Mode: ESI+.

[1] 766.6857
549.4878:28[C35H65O4+] 522.4595:25 521.4568:68[C33H61O4+] 496.4445:14 495.4412:40[C31H59O4+] 493.4252:20[C31H57O4+] 467.4098:31[C29H55O4+] 265.2527:10[C18H33O+] 237.2216:17[C16H29O+] 211.2060:28[C14H27O+] 184.0735:20[C9H12O4+•] 183.1746:19[C12H23O+] 149.1326:14[C11H17+] 137.1325:20[C10H17+] 135.1170:30[C10H15+] 123.1169:36[C9H15+] 121.1012:32[C9H13+] 111.1168:20[C8H15+] 109.1011:72[C8H13+] 97.1010:31[C7H13+] 95.0853:100[C7H11+] 93.0696:12[C7H9+]
C47H92NO6+; most likely C47H88O6 as [M+NH4]+. No structure assigned. Class: Glycerolipids. tR 68.5 min.

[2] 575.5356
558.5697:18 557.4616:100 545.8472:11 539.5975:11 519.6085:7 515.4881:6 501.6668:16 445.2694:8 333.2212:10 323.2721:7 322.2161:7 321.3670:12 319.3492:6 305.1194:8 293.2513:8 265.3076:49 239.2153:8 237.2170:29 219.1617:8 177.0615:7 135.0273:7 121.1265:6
No confident match or formula. tR 67.4 min.

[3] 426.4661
426.4670:64[C28H60NO+ precursor] 382.4408:4[C26H56N+] 356.3890:78[C23H50NO+] 340.3941:9[C23H50N+] 339.3861:4 338.3782:100[C23H48N+] 324.3627:3
Composition C28H60NO+; not identified further. Class: Organonitrogen compounds. tR 68.2 min.

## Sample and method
Organism: Homo sapiens
Instrument: LTQ Orbitrap Velos
Preparation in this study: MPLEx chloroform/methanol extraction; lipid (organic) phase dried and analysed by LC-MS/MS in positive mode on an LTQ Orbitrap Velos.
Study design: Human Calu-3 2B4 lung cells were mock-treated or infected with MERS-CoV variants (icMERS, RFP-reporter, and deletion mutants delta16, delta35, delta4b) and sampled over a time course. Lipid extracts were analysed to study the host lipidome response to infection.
Time: 24 hours
Treatment: mock infection
Material: Calu-3 2B4 cells
Method: lipidomics, positive mode
Study: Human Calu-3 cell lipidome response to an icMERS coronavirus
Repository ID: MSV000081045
